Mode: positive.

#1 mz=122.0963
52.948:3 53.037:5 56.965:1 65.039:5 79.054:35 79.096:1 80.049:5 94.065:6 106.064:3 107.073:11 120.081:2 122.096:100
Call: Likely formula C8H11N ([M+H]+, ion C8H12N+). Likely class: Pyridines and derivatives. tR 11.4 min.
Assigned peaks: 53.037 C4H5+ (loss of C4H7N); 65.039 C5H5+ (loss of C3H7N); 79.054 C6H7+ (loss of C2H5N); 80.049 C5H6N+ (loss of C3H6); 94.065 C6H8N+ (loss of C2H4); 106.064 C7H8N+ (loss of CH4); 122.096 precursor
Candidates for C8H11N [M+H]+, with the chance of each: 0.30 2,4,6-Trimethylpyridine, Cc1cc(C)nc(C)c1; 0.06 2,3,6-trimethylpyridine, Cc1ccc(C)c(C)n1; 0.64 other

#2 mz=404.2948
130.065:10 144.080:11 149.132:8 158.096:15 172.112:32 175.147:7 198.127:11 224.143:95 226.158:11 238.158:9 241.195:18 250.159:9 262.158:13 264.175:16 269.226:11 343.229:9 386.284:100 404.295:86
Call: Composition C28H38NO+; not identified further. Likely class: Prenol lipids. tR 11.2 min.
Assigned peaks: 130.065 C9H8N+; 144.080 C10H10N+; 149.132 C11H17+; 158.096 C11H12N+; 172.112 C12H14N+; 175.147 C13H19+; 198.127 C14H16N+; 224.143 C16H18N+; 226.158 C16H20N+; 238.158 C17H20N+; 241.195 C18H25+; 250.159 C18H20N+; 262.158 C19H20N+; 264.175 C19H22N+; 269.226 C20H29+; 386.284 C28H36N+ (loss of H2O); 404.295 precursor

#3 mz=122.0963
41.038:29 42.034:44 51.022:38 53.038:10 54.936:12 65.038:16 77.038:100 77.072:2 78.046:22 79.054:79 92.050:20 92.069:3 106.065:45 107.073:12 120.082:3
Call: Likely formula C8H11N ([M+H]+, ion C8H12N+). tR 11.4 min.
Assigned peaks: 41.038 C3H5+ (loss of C5H7N); 42.034 C2H4N+ (loss of C6H8); 51.022 C4H3+ (loss of C4H9N); 53.038 C4H5+ (loss of C4H7N); 65.038 C5H5+ (loss of C3H7N); 77.038 C6H5+ (loss of C2H7N); 79.054 C6H7+ (loss of C2H5N); 92.050 C6H6N+ (loss of C2H6); 106.065 C7H8N+ (loss of CH4)
Candidates for C8H11N [M+H]+, with the chance of each: 0.28 2,4,6-Trimethylpyridine, Cc1cc(C)nc(C)c1; 0.06 2,3,6-trimethylpyridine, Cc1ccc(C)c(C)n1; 0.04 2,3,5-Trimethylpyridine, Cc1cnc(C)c(C)c1; 0.62 other

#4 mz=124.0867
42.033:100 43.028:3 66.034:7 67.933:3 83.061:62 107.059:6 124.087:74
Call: Composition C6H10N3+; not identified further. tR 11.3 min.
Assigned peaks: 42.033 C2H4N+ (loss of C4H6N2); 66.034 C4H4N+ (loss of C2H6N2); 83.061 C4H7N2+ (loss of C2H3N); 107.059 C6H7N2+ (loss of NH3); 124.087 precursor

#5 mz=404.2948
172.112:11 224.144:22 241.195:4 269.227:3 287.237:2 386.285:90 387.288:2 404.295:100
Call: Composition C28H38NO+; not identified further. Likely class: Prenol lipids. tR 11.2 min.
Assigned peaks: 172.112 C12H14N+; 224.144 C16H18N+; 241.195 C18H25+; 386.285 C28H36N+ (loss of H2O); 404.295 precursor

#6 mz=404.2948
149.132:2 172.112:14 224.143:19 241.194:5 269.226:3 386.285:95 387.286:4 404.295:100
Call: Composition C28H38NO+; not identified further. Likely class: Prenol lipids. tR 11.2 min.
Assigned peaks: 172.112 C12H14N+; 224.143 C16H18N+; 241.194 C18H25+; 386.285 C28H36N+ (loss of H2O); 404.295 precursor

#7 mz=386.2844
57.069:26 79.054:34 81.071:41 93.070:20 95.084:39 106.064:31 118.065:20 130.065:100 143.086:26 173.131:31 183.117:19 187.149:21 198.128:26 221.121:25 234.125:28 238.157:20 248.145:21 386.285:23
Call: Composition C28H36N+; not identified further. Another ion of the same compound would help confirm this. tR 11.3 min.
Assigned peaks: 57.069 C4H9+; 79.054 C6H7+; 81.071 C6H9+; 93.070 C7H9+; 95.084 C7H11+; 106.064 C7H8N+; 118.065 C8H8N+; 130.065 C9H8N+; 143.086 C11H11+; 173.131 C13H17+; 183.117 C14H15+; 187.149 C14H19+; 198.128 C14H16N+; 234.125 C17H16N+; 238.157 C17H20N+; 248.145 C18H18N+; 386.285 precursor

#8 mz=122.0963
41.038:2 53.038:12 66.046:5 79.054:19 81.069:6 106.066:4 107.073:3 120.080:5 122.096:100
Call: Composition C8H12N+; not identified further. Likely class: Pyridines and derivatives. tR 11.3 min.
Assigned peaks: 41.038 C3H5+ (loss of C5H7N); 53.038 C4H5+ (loss of C4H7N); 79.054 C6H7+ (loss of C2H5N); 81.069 C6H9+ (loss of C2H3N); 106.066 C7H8N+ (loss of CH4); 122.096 precursor

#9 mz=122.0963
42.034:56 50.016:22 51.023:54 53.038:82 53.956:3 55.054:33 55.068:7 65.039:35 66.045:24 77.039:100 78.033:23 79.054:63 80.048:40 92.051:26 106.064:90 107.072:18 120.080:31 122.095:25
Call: Composition C8H12N+; not identified further. Likely class: Pyridines and derivatives. tR 11.3 min.
Assigned peaks: 42.034 C2H4N+ (loss of C6H8); 51.023 C4H3+ (loss of C4H9N); 53.038 C4H5+ (loss of C4H7N); 55.054 C4H7+ (loss of C4H5N); 65.039 C5H5+ (loss of C3H7N); 77.039 C6H5+ (loss of C2H7N); 78.033 C5H4N+ (loss of C3H8); 79.054 C6H7+ (loss of C2H5N); 80.048 C5H6N+ (loss of C3H6); 92.051 C6H6N+ (loss of C2H6); 106.064 C7H8N+ (loss of CH4); 122.095 precursor

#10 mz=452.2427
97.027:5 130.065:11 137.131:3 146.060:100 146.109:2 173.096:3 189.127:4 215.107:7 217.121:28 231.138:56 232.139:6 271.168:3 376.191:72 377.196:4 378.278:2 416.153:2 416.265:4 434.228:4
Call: Composition C27H34NO5+; not identified further. tR 11.3 min.
Assigned peaks: 130.065 C9H8N+; 146.060 C9H8NO+; 215.107 C14H15O2+; 217.121 C14H17O2+; 231.138 C15H19O2+; 376.191 C24H26NO3+ (loss of C3H8O2); 434.228 C27H32NO4+ (loss of H2O)

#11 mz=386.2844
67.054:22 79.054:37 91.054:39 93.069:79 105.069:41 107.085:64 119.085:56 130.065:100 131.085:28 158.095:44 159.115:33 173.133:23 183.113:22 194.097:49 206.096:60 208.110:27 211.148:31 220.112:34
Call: Composition C28H36N+; not identified further. Another ion of the same compound would help confirm this. tR 11.2 min.
Assigned peaks: 67.054 C5H7+; 79.054 C6H7+; 91.054 C7H7+; 93.069 C7H9+; 105.069 C8H9+; 107.085 C8H11+; 119.085 C9H11+; 130.065 C9H8N+; 131.085 C10H11+; 158.095 C11H12N+; 159.115 C12H15+; 173.133 C13H17+; 194.097 C14H12N+; 206.096 C15H12N+; 208.110 C15H14N+; 211.148 C16H19+; 220.112 C16H14N+

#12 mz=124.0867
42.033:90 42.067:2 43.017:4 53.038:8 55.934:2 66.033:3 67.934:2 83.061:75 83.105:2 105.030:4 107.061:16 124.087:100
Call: Composition C6H10N3+; not identified further. tR 11.4 min.
Assigned peaks: 42.033 C2H4N+ (loss of C4H6N2); 53.038 C4H5+ (loss of C2H5N3); 83.061 C4H7N2+ (loss of C2H3N); 107.061 C6H7N2+ (loss of NH3); 124.087 precursor

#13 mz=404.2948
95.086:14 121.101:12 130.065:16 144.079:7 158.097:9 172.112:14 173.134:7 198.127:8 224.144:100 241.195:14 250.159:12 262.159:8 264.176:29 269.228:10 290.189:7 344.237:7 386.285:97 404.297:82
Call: Likely formula C28H37NO ([M+H]+, ion C28H38NO+). Likely class: Prenol lipids. tR 11.3 min.
Assigned peaks: 95.086 C7H11+; 121.101 C9H13+; 130.065 C9H8N+; 158.097 C11H12N+; 172.112 C12H14N+; 198.127 C14H16N+; 224.144 C16H18N+; 241.195 C18H25+; 250.159 C18H20N+; 262.159 C19H20N+; 264.176 C19H22N+; 269.228 C20H29+; 290.189 C21H24N+; 344.237 C25H30N+ (loss of C3H8O); 386.285 C28H36N+ (loss of H2O); 404.297 precursor
Candidates for C28H37NO [M+H]+, with the chance of each: 0.07 CC(C)C1=C(c2c[nH]c3ccccc23)C2C(C)CCC3(C)C(C)CCC(O)C23C=C1 (in silico); 0.05 Dihydrotubingensin B, CC(C)C12CCC3(C)C(C)CCC(O)C3(CC1)C1=C2Cc2[nH]c3ccccc3c2C1; 0.88 other

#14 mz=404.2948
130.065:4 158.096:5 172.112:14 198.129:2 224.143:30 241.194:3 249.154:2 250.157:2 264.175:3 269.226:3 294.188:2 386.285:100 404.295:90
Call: Likely formula C28H37NO ([M+H]+, ion C28H38NO+). Likely class: Prenol lipids. tR 11.3 min.
Assigned peaks: 158.096 C11H12N+; 172.112 C12H14N+; 224.143 C16H18N+; 386.285 C28H36N+ (loss of H2O); 404.295 precursor
Candidates for C28H37NO [M+H]+, with the chance of each: 0.24 CC1=CCC(O)C23CC=C(C(C)C)C(c4c[nH]c5ccccc45)C2C(C)CCC13C; 0.05 Dihydrotubingensin B, CC(C)C12CCC3(C)C(C)CCC(O)C3(CC1)C1=C2Cc2[nH]c3ccccc3c2C1; 0.71 other

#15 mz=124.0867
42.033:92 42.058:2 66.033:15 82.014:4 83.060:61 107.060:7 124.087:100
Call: Composition C6H10N3+; not identified further. tR 11.3 min.
Assigned peaks: 42.033 C2H4N+ (loss of C4H6N2); 66.033 C4H4N+ (loss of C2H6N2); 83.060 C4H7N2+ (loss of C2H3N); 107.060 C6H7N2+ (loss of NH3); 124.087 precursor

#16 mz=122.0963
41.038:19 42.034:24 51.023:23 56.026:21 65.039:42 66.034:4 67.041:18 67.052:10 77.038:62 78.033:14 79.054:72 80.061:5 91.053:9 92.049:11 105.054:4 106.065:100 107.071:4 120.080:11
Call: Likely formula C8H11N ([M+H]+, ion C8H12N+). Likely class: Pyridines and derivatives. tR 11.4 min.
Assigned peaks: 41.038 C3H5+ (loss of C5H7N); 42.034 C2H4N+ (loss of C6H8); 51.023 C4H3+ (loss of C4H9N); 65.039 C5H5+ (loss of C3H7N); 77.038 C6H5+ (loss of C2H7N); 78.033 C5H4N+ (loss of C3H8); 79.054 C6H7+ (loss of C2H5N); 91.053 C7H7+ (loss of CH5N); 92.049 C6H6N+ (loss of C2H6); 106.065 C7H8N+ (loss of CH4)
Candidates for C8H11N [M+H]+, with the chance of each: 0.28 2,4,6-Trimethylpyridine, Cc1cc(C)nc(C)c1; 0.06 2,3,6-trimethylpyridine, Cc1ccc(C)c(C)n1; 0.04 2,3,5-Trimethylpyridine, Cc1cnc(C)c(C)c1; 0.62 other

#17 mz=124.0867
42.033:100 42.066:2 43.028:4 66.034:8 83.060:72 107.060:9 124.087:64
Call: Composition C6H10N3+; not identified further. tR 11.4 min.
Assigned peaks: 42.033 C2H4N+ (loss of C4H6N2); 66.034 C4H4N+ (loss of C2H6N2); 83.060 C4H7N2+ (loss of C2H3N); 107.060 C6H7N2+ (loss of NH3); 124.087 precursor

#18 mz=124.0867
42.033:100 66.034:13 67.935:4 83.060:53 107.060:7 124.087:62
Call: Composition C6H10N3+; not identified further. tR 11.3 min.
Assigned peaks: 42.033 C2H4N+ (loss of C4H6N2); 66.034 C4H4N+ (loss of C2H6N2); 83.060 C4H7N2+ (loss of C2H3N); 107.060 C6H7N2+ (loss of NH3); 124.087 precursor

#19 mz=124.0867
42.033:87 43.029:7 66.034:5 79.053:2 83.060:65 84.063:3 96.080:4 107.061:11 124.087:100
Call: Composition C6H10N3+; not identified further. tR 11.4 min.
Assigned peaks: 42.033 C2H4N+ (loss of C4H6N2); 66.034 C4H4N+ (loss of C2H6N2); 83.060 C4H7N2+ (loss of C2H3N); 107.061 C6H7N2+ (loss of NH3); 124.087 precursor

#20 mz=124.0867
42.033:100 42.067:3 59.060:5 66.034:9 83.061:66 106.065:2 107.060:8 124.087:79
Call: Composition C6H10N3+; not identified further. tR 11.4 min.
Assigned peaks: 42.033 C2H4N+ (loss of C4H6N2); 59.060 C2H7N2+ (loss of C4H3N); 66.034 C4H4N+ (loss of C2H6N2); 83.061 C4H7N2+ (loss of C2H3N); 107.060 C6H7N2+ (loss of NH3); 124.087 precursor

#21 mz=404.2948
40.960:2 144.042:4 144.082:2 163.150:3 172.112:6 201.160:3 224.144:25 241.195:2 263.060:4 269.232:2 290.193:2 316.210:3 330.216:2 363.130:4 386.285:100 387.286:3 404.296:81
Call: Likely formula C28H37NO ([M+H]+, ion C28H38NO+). Likely class: Prenol lipids. tR 11.3 min.
Assigned peaks: 172.112 C12H14N+; 224.144 C16H18N+; 386.285 C28H36N+ (loss of H2O); 404.296 precursor
Candidates for C28H37NO [M+H]+, with the chance of each: 0.24 CC1=CCC(O)C23CC=C(C(C)C)C(c4c[nH]c5ccccc45)C2C(C)CCC13C; 0.05 Dihydrotubingensin B, CC(C)C12CCC3(C)C(C)CCC(O)C3(CC1)C1=C2Cc2[nH]c3ccccc3c2C1; 0.71 other

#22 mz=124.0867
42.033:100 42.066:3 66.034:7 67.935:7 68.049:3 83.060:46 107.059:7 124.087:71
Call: Composition C6H10N3+; not identified further. tR 11.2 min.
Assigned peaks: 42.033 C2H4N+ (loss of C4H6N2); 66.034 C4H4N+ (loss of C2H6N2); 83.060 C4H7N2+ (loss of C2H3N); 107.059 C6H7N2+ (loss of NH3); 124.087 precursor

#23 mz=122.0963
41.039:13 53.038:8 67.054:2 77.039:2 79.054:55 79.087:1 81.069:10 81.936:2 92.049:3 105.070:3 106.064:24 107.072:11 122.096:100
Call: Likely formula C8H11N ([M+H]+, ion C8H12N+). Likely class: Pyridines and derivatives. tR 11.3 min.
Assigned peaks: 41.039 C3H5+ (loss of C5H7N); 53.038 C4H5+ (loss of C4H7N); 79.054 C6H7+ (loss of C2H5N); 81.069 C6H9+ (loss of C2H3N); 92.049 C6H6N+ (loss of C2H6); 105.070 C8H9+ (loss of NH3); 106.064 C7H8N+ (loss of CH4); 122.096 precursor
Candidates for C8H11N [M+H]+, with the chance of each: 0.48 2,4,6-Trimethylpyridine, Cc1cc(C)nc(C)c1; 0.06 2,3,6-trimethylpyridine, Cc1ccc(C)c(C)n1; 0.46 other

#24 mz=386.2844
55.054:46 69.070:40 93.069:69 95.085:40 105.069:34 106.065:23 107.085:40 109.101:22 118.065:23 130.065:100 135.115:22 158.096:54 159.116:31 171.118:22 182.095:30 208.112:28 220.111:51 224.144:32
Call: Composition C28H36N+; not identified further. Another ion of the same compound would help confirm this. tR 11.2 min.
Assigned peaks: 55.054 C4H7+; 69.070 C5H9+; 93.069 C7H9+; 95.085 C7H11+; 105.069 C8H9+; 106.065 C7H8N+; 107.085 C8H11+; 109.101 C8H13+; 118.065 C8H8N+; 130.065 C9H8N+; 135.115 C10H15+; 158.096 C11H12N+; 159.116 C12H15+; 171.118 C13H15+; 182.095 C13H12N+; 208.112 C15H14N+; 220.111 C16H14N+; 224.144 C16H18N+

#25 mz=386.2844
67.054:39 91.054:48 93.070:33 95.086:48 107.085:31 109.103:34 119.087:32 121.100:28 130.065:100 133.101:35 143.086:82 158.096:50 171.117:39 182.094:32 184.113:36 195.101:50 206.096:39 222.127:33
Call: Composition C28H36N+; not identified further. Another ion of the same compound would help confirm this. tR 11.3 min.
Assigned peaks: 67.054 C5H7+; 91.054 C7H7+; 93.070 C7H9+; 95.086 C7H11+; 107.085 C8H11+; 119.087 C9H11+; 121.100 C9H13+; 130.065 C9H8N+; 133.101 C10H13+; 143.086 C11H11+; 158.096 C11H12N+; 171.117 C13H15+; 206.096 C15H12N+; 222.127 C16H16N+

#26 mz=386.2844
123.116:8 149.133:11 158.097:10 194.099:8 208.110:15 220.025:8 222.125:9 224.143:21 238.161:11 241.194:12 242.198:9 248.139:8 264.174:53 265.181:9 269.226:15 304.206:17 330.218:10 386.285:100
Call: Composition C28H36N+; not identified further. Another ion of the same compound would help confirm this. tR 11.3 min.
Assigned peaks: 123.116 C9H15+; 149.133 C11H17+; 158.097 C11H12N+; 208.110 C15H14N+; 224.143 C16H18N+; 241.194 C18H25+; 264.174 C19H22N+; 269.226 C20H29+; 304.206 C22H26N+ (loss of C6H10); 386.285 precursor

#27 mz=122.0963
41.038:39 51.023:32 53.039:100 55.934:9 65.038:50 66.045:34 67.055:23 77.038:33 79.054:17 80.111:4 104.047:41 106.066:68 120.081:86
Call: Composition C8H12N+; not identified further. Likely class: Pyridines and derivatives. tR 11.3 min.
Assigned peaks: 41.038 C3H5+ (loss of C5H7N); 51.023 C4H3+ (loss of C4H9N); 53.039 C4H5+ (loss of C4H7N); 65.038 C5H5+ (loss of C3H7N); 67.055 C5H7+ (loss of C3H5N); 77.038 C6H5+ (loss of C2H7N); 79.054 C6H7+ (loss of C2H5N); 106.066 C7H8N+ (loss of CH4)

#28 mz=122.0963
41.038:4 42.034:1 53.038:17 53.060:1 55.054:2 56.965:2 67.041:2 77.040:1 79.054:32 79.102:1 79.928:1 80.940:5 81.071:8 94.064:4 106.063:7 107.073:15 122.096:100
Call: Composition C8H12N+; not identified further. tR 11.4 min.
Assigned peaks: 41.038 C3H5+ (loss of C5H7N); 53.038 C4H5+ (loss of C4H7N); 55.054 C4H7+ (loss of C4H5N); 77.040 C6H5+ (loss of C2H7N); 79.054 C6H7+ (loss of C2H5N); 81.071 C6H9+ (loss of C2H3N); 94.064 C6H8N+ (loss of C2H4); 122.096 precursor

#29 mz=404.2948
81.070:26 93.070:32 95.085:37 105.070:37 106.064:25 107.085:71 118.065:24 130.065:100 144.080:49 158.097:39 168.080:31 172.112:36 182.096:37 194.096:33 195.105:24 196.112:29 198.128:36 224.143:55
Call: Composition C28H38NO+; not identified further. tR 11.2 min.
Assigned peaks: 81.070 C6H9+; 93.070 C7H9+; 95.085 C7H11+; 105.070 C8H9+; 106.064 C7H8N+; 107.085 C8H11+; 118.065 C8H8N+; 130.065 C9H8N+; 144.080 C10H10N+; 158.097 C11H12N+; 168.080 C12H10N+; 172.112 C12H14N+; 182.096 C13H12N+; 194.096 C14H12N+; 196.112 C14H14N+; 198.128 C14H16N+; 224.143 C16H18N+

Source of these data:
Sample origin: Aspergillus section Flavi
Instrument: Agilent Quadrupole Time-of-Flight LC/MS
Study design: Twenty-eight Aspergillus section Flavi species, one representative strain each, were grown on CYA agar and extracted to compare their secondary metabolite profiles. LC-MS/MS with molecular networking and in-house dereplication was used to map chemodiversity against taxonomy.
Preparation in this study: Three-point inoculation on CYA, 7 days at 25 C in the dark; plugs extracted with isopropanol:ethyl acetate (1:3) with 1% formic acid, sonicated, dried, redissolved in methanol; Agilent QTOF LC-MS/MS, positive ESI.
Time: 7 days
Extract: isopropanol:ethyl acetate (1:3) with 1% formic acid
Material: agar culture plugs
Medium: Czapek yeast agar (CYA)
Project: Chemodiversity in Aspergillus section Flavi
